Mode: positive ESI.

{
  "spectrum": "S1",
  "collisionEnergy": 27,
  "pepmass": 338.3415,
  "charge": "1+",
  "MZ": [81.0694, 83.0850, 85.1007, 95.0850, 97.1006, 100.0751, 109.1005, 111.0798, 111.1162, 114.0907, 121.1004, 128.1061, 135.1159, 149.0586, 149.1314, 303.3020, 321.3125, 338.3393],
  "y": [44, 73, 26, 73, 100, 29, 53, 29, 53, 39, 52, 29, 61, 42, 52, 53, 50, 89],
  "annotation": ["C6H9+", "C6H11+", "C6H13+", "C7H11+", "C7H13+", "C5H10NO+", "C8H13+", "C7H11O+", "C8H15+", "C6H12NO+", "C9H13+", "C7H14NO+", "C10H15+", "", "C11H17+ (loss of C11H27NO)", "C22H39+ (loss of H2O + NH3)", "C22H41O+ (loss of NH3)", "C22H44NO+ (precursor)"]
}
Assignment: Ion formula C22H44NO+; adduct and structure open. Confidence 1.00. Retention 16.6 min.

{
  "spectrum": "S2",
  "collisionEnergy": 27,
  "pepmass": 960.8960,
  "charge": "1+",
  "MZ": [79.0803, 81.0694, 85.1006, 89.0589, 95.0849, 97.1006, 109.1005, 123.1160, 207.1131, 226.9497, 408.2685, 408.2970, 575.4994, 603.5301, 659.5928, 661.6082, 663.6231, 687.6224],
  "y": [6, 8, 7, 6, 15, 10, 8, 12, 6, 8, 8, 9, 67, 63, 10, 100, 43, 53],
  "annotation": ["", "C6H9+", "C6H13+", "", "C7H11+", "C7H13+", "C8H13+", "C9H15+", "", "", "", "", "C37H67O4+", "C39H71O4+", "C43H79O4+", "C43H81O4+", "C43H83O4+", "C45H83O4+"]
}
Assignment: Lipid: TG 58:2 (C61H114O6, [M+NH4]+). Retention 16.7 min.

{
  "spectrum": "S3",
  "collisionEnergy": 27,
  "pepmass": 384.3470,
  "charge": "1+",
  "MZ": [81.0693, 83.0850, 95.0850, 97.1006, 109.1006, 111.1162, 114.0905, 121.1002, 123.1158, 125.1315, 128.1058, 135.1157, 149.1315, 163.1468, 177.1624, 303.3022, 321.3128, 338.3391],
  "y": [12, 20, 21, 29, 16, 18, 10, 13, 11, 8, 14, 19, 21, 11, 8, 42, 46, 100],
  "annotation": ["C6H9+", "C6H11+", "C7H11+", "C7H13+", "C8H13+", "C8H15+", "C6H12NO+", "C9H13+", "C9H15+", "C9H17+", "C7H14NO+", "C10H15+", "C11H17+", "C12H19+", "C13H21+", "C22H39+ (loss of CH7NO3)", "C22H41O+ (loss of CH5NO2)", "C22H44NO+ (loss of CH2O2)"]
}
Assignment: Ion C23H46NO3+, likely [M+H]+ of C23H45NO3; structure open. Confidence 0.97. Retention 16.7 min.
Chance of each structure for C23H45NO3 [M+H]+: 23-amino-23-oxotricosanoic acid, NC(=O)CCCCCCCCCCCCCCCCCCCCCC(=O)O, p=0.14; none of these, p=0.86

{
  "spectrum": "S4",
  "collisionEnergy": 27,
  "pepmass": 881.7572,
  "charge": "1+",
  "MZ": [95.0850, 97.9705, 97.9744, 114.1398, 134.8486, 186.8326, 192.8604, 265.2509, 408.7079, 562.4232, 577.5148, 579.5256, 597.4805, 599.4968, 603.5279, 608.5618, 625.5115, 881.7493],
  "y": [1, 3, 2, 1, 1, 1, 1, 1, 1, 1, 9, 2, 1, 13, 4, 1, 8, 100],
  "annotation": ["C7H11+", "", "", "", "", "", "", "C18H33O+", "", "", "", "C35H72NaO4+", "C37H66NaO4+", "", "", "", "C39H70NaO4+", "C55H102NaO6+ (precursor)"]
}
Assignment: Ion C55H102NaO6+, likely [M+Na]+ of C55H102O6; structure open. Class: Glycerolipids. Confidence 0.94. Retention 16.7 min.

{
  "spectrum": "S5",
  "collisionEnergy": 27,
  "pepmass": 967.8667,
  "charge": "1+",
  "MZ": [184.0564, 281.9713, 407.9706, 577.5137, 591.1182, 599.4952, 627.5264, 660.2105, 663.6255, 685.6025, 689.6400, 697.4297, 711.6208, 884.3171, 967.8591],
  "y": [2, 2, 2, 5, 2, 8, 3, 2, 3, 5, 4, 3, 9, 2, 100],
  "annotation": ["", "", "", "", "", "C37H68NaO4+", "C39H72NaO4+", "", "", "C43H82NaO4+", "", "", "C45H84NaO4+", "", "C61H116NaO6+ (precursor)"]
}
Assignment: Ion formula probably C61H116NaO6+. Retention 16.7 min.

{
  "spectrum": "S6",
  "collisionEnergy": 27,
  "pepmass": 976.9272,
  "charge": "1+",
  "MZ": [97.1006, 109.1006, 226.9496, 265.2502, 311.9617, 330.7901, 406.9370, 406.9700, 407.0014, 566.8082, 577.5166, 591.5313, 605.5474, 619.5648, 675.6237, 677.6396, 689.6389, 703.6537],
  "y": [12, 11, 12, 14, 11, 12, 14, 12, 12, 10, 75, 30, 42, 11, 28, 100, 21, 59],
  "annotation": ["C7H13+", "C8H13+", "", "C18H33O+", "", "", "", "", "", "", "C37H69O4+", "C38H71O4+", "C39H73O4+", "C40H75O4+", "C44H83O4+", "C44H85O4+", "C45H85O4+", "C46H87O4+"]
}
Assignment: Lipid: TG 59:1 (C62H118O6, [M+NH4]+). Retention 16.7 min.

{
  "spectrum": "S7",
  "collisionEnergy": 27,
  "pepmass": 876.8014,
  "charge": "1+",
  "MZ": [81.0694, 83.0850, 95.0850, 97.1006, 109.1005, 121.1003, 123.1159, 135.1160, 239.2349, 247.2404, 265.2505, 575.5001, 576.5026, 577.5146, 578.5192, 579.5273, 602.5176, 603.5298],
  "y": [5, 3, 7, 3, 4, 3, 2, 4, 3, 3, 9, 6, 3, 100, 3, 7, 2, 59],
  "annotation": ["C6H9+", "", "C7H11+", "", "C8H13+", "", "", "", "", "", "C18H33O+", "C37H67O4+", "", "C37H69O4+", "", "C37H71O4+", "", "C39H71O4+"]
}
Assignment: [M+NH4]+ of TG 52:2, C55H102O6 (rule-based lipid annotation). Retention 16.7 min.

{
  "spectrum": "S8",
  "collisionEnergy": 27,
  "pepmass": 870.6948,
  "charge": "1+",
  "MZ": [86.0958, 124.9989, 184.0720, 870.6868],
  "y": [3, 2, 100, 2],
  "annotation": ["", "", "C5H15NO4P+", "C50H97NO8P+ (precursor)"]
}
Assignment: PC 42:2, C50H96NO8P, [M+H]+; phosphatidylcholine by its class-specific fragments. Sum composition; the individual chains are not resolved. Retention 16.7 min.

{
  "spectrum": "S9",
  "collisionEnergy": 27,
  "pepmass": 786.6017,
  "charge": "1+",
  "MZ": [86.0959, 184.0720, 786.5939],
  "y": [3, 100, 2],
  "annotation": ["", "C5H15NO4P+", "C44H85NO8P+ (precursor)"]
}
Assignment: Lipid: PC 36:2 (C44H84NO8P, [M+H]+). Sum composition; the individual chains are not resolved. Retention 16.7 min.

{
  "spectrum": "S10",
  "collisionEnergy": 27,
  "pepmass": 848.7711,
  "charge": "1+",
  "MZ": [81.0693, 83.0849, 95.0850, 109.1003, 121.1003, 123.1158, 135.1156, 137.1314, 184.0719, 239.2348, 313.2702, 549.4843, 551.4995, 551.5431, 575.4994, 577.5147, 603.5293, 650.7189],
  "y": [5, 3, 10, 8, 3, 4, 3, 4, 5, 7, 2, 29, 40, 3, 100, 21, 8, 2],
  "annotation": ["C6H9+", "", "C7H11+", "C8H13+", "", "C9H15+", "", "C10H17+", "", "C16H31O+", "", "C35H65O4+", "C35H67O4+", "", "C37H67O4+", "C37H69O4+", "C39H71O4+", ""]
}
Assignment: Level 3: TG 50:2 | C53H98O6 | [M+NH4]+. Only the total of carbons and double bonds is known. Retention 16.7 min.

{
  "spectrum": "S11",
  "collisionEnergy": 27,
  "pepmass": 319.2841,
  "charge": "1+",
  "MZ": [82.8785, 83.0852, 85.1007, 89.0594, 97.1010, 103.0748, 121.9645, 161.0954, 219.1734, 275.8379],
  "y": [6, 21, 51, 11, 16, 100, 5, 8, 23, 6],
  "annotation": ["", "C6H11+", "C6H13+", "", "C7H13+", "C5H11O2+", "", "", "", ""]
}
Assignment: Ion C18H39O4+, likely [M+H]+ of C18H38O4; structure open. Class: Organooxygen compounds. Confidence 0.94. Retention 16.7 min.
Chance of each structure for C18H38O4 [M+H]+: 1-[2-[2-(2-methoxyethoxy)ethoxy]ethoxy]undecane, CCCCCCCCCCCOCCOCCOCCOC, p=0.11; none of these, p=0.89

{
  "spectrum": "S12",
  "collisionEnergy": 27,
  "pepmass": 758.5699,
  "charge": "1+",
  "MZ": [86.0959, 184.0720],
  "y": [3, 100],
  "annotation": ["", "C5H15NO4P+"]
}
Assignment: phosphatidylcholine; PC 34:2; C42H80NO8P; [M+H]+. Retention 16.7 min.

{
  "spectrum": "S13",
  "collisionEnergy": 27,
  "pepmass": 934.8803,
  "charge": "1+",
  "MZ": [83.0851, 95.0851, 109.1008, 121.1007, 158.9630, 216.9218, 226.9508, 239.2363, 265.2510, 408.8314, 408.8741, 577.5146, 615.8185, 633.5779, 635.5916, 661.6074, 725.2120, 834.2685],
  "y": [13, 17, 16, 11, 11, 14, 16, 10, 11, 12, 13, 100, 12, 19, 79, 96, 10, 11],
  "annotation": ["C6H11+", "C7H11+", "C8H13+", "C9H13+", "", "", "", "C16H31O+", "C18H33O+", "", "", "C37H69O4+", "", "C41H77O4+", "C41H79O4+", "C43H81O4+", "", ""]
}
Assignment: triacylglycerol; TG 56:1; C59H112O6; [M+NH4]+. Sum composition; the individual chains are not resolved. Retention 16.8 min.

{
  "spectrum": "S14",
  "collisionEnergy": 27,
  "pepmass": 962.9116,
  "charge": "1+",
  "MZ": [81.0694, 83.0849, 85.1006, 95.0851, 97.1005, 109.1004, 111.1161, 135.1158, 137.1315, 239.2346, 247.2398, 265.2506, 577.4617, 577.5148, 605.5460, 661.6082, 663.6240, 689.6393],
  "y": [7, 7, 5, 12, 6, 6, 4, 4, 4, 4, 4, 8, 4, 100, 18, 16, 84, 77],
  "annotation": ["C6H9+", "C6H11+", "C6H13+", "C7H11+", "C7H13+", "C8H13+", "C8H15+", "", "", "C16H31O+", "", "C18H33O+", "", "C37H69O4+", "C39H73O4+", "C43H81O4+", "C43H83O4+", "C45H85O4+"]
}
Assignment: Lipid: TG 58:1 (C61H116O6, [M+NH4]+). Sum composition; the individual chains are not resolved. Retention 16.8 min.

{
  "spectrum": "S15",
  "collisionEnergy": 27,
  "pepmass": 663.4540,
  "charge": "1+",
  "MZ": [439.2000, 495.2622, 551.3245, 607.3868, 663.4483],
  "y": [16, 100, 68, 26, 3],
  "annotation": ["C26H32O4P+", "C30H40O4P+ (loss of C12H24)", "C34H48O4P+ (loss of C8H16)", "C38H56O4P+ (loss of C4H8)", "C42H64O4P+ (precursor)"]
}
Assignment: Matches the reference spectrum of Tris(2,4-di-tert-butylphenyl)phosphate. Formula C42H63O4P, ion [M+H]+, structure CC(C)(C)c1cc(C(C)(C)C)ccc1OP(=O)(Oc1ccc(C(C)(C)C)cc1C(C)(C)C)Oc1ccc(C(C)(C)C)cc1C(C)(C)C. Belongs to Organic acids and derivatives > Organic phosphoric acids and derivatives. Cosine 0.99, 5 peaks. Retention 16.8 min.

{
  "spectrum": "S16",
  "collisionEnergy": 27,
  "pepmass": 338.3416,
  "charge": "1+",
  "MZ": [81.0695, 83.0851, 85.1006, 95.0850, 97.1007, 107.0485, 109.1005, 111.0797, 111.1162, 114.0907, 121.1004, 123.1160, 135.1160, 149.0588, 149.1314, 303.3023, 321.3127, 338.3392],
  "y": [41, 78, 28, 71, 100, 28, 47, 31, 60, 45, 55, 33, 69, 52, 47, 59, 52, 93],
  "annotation": ["C6H9+", "C6H11+", "C6H13+", "C7H11+", "C7H13+", "", "C8H13+", "C7H11O+", "C8H15+", "C6H12NO+", "C9H13+", "C9H15+", "C10H15+", "", "C11H17+ (loss of C11H27NO)", "C22H39+ (loss of H2O + NH3)", "C22H41O+ (loss of NH3)", "C22H44NO+ (precursor)"]
}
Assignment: Ion formula C22H44NO+; adduct and structure open. Class: Fatty Acyls. May be an in-source fragment. Confidence 1.00. Retention 16.8 min.

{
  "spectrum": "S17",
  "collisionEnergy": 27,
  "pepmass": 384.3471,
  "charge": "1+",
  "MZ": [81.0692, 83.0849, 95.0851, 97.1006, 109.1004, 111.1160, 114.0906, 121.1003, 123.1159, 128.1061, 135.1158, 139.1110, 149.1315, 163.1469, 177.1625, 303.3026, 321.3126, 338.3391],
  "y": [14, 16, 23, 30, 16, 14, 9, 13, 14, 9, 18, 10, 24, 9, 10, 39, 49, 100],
  "annotation": ["C6H9+", "C6H11+", "C7H11+", "C7H13+", "C8H13+", "C8H15+", "C6H12NO+", "C9H13+", "C9H15+", "C7H14NO+", "C10H15+", "C9H15O+", "C11H17+", "C12H19+", "C13H21+", "C22H39+ (loss of CH7NO3)", "C22H41O+ (loss of CH5NO2)", "C22H44NO+ (loss of CH2O2)"]
}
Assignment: Ion C23H46NO3+, likely [M+H]+ of C23H45NO3; structure open. Confidence 0.93. Retention 16.8 min.

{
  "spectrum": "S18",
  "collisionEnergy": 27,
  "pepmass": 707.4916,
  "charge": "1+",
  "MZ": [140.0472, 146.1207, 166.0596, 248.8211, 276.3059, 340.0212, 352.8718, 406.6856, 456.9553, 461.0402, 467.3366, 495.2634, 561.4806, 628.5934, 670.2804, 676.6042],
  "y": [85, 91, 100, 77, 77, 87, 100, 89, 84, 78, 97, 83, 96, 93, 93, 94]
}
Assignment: Not annotated. Retention 16.8 min.

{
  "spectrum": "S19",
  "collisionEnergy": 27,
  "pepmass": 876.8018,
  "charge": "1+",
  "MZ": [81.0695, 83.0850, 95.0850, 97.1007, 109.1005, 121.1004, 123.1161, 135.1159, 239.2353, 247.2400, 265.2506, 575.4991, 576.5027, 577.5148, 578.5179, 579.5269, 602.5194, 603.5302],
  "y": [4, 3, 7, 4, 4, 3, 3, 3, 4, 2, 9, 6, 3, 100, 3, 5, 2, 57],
  "annotation": ["", "", "C7H11+", "", "C8H13+", "", "", "", "", "", "C18H33O+", "C37H67O4+", "", "C37H69O4+", "", "C37H71O4+", "", "C39H71O4+"]
}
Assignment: [M+NH4]+ of TG 52:2, C55H102O6 (rule-based lipid annotation). Sum composition; the individual chains are not resolved. Retention 16.8 min.

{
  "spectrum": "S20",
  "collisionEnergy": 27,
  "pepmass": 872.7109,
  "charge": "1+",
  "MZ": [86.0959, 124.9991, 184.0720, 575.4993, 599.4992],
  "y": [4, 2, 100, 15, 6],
  "annotation": ["", "", "C5H15NO4P+", "C37H67O4+", ""]
}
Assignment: phosphatidylcholine; PC 42:1; C50H98NO8P; [M+H]+. Sum composition; the individual chains are not resolved. Retention 16.8 min.

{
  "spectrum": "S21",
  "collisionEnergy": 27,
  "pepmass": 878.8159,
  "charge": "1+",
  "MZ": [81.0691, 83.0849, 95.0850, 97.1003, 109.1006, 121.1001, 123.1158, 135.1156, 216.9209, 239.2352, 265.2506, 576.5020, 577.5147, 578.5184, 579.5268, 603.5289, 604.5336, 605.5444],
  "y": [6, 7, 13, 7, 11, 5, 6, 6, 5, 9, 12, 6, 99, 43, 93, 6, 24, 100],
  "annotation": ["C6H9+", "C6H11+", "C7H11+", "C7H13+", "C8H13+", "C9H13+", "C9H15+", "C10H15+", "", "C16H31O+", "C18H33O+", "", "C37H69O4+", "", "C37H71O4+", "", "", "C39H73O4+"]
}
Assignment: Lipid: TG 52:1 (C55H104O6, [M+NH4]+). Retention 16.8 min.

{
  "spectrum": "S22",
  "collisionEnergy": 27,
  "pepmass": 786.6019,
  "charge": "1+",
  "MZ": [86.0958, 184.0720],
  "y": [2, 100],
  "annotation": ["", "C5H15NO4P+"]
}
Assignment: Ion formula C44H85NO8P+; adduct and structure open. Class: Glycerophospholipids. Confidence 1.00. Retention 16.9 min.

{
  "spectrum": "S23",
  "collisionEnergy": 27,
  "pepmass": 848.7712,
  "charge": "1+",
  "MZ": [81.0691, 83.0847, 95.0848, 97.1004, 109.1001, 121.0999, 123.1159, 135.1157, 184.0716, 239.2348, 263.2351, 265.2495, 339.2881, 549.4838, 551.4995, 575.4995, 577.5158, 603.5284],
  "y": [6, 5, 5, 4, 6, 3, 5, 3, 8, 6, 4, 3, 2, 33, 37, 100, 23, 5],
  "annotation": ["C6H9+", "C6H11+", "C7H11+", "C7H13+", "C8H13+", "", "C9H15+", "", "", "C16H31O+", "", "", "", "C35H65O4+", "C35H67O4+", "C37H67O4+", "C37H69O4+", "C39H71O4+"]
}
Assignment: [M+NH4]+ of TG 50:2, C53H98O6 (rule-based lipid annotation). Retention 16.9 min.

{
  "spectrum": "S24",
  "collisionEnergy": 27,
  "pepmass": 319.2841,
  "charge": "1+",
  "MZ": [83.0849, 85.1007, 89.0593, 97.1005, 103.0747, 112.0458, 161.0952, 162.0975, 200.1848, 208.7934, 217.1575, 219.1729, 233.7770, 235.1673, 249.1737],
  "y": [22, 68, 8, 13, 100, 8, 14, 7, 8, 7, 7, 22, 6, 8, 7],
  "annotation": ["C6H11+", "C6H13+", "", "C7H13+", "C5H11O2+", "", "", "", "", "", "", "", "", "", ""]
}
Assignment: Ion C18H39O4+, likely [M+H]+ of C18H38O4; structure open. Confidence 0.92. Retention 16.9 min.
Chance of each structure for C18H38O4 [M+H]+: 1-[2-[2-(2-methoxyethoxy)ethoxy]ethoxy]undecane, CCCCCCCCCCCOCCOCCOCCOC, p=0.11; none of these, p=0.89

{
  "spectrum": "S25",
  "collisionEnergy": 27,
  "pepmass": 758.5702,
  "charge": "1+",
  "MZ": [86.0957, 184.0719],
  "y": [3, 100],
  "annotation": ["", "C5H15NO4P+"]
}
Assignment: PC 34:2, C42H80NO8P, [M+H]+; phosphatidylcholine by its class-specific fragments. Sum composition; the individual chains are not resolved. Retention 16.9 min.

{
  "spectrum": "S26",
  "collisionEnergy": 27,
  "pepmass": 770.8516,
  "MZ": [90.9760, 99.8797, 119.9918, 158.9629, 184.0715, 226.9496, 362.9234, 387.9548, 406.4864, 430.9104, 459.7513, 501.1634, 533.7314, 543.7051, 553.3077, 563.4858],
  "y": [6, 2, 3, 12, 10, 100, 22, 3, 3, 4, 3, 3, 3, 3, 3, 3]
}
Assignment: No confident match or formula. Retention 16.9 min.

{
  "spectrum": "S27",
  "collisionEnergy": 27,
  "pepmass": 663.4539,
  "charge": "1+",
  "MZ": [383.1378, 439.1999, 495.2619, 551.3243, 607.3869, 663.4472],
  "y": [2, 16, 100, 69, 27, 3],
  "annotation": ["C22H24O4P+", "C26H32O4P+", "C30H40O4P+ (loss of C12H24)", "C34H48O4P+ (loss of C8H16)", "C38H56O4P+ (loss of C4H8)", "C42H64O4P+ (precursor)"]
}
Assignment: Tris(2,4-di-tert-butylphenyl)phosphate, C42H63O4P, [M+H]+, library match (level 2). SMILES CC(C)(C)c1ccc(OP(=O)(Oc2ccc(C(C)(C)C)cc2C(C)(C)C)Oc2ccc(C(C)(C)C)cc2C(C)(C)C)c(C(C)(C)C)c1 Isomers are not excluded. Class: Organic phosphoric acids and derivatives. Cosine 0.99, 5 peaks. Retention 16.9 min.

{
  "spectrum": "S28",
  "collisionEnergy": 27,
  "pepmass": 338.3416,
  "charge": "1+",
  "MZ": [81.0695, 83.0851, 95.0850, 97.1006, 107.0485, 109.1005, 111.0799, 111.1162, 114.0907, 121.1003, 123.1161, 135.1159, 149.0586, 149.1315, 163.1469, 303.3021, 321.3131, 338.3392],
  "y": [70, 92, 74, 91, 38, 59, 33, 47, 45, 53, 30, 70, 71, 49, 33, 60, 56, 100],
  "annotation": ["C6H9+", "C6H11+", "C7H11+", "C7H13+", "", "C8H13+", "C7H11O+", "C8H15+", "C6H12NO+", "C9H13+", "C9H15+", "C10H15+", "", "C11H17+ (loss of C11H27NO)", "C12H19+ (loss of C10H25NO)", "C22H39+ (loss of H2O + NH3)", "C22H41O+ (loss of NH3)", "C22H44NO+ (precursor)"]
}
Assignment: [M+H]+ of FA 22:1 amide, C22H43NO; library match, given at the level the spectrum supports. Retention 16.9 min.

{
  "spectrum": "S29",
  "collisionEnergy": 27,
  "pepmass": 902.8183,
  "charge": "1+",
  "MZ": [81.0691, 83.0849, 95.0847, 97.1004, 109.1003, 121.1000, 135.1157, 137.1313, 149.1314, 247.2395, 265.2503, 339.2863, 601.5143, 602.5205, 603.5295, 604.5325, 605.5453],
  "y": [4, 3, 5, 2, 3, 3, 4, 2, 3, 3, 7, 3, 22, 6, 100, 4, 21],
  "annotation": ["C6H9+", "", "C7H11+", "", "", "", "C10H15+", "", "", "", "C18H33O+", "", "C39H69O4+", "", "C39H71O4+", "", "C39H73O4+"]
}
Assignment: triacylglycerol; TG 54:3; C57H104O6; [M+NH4]+. Only the total of carbons and double bonds is known. Retention 16.9 min.

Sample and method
Species: Helicoverpa armigera
MS platform: Thermo Fusion Tribrid Orbitrap
Treatment: artificial diet (control)
Material: whole larvae
Medium: artificial diet
Method: positive mode
Time: late response (48 h)
Sample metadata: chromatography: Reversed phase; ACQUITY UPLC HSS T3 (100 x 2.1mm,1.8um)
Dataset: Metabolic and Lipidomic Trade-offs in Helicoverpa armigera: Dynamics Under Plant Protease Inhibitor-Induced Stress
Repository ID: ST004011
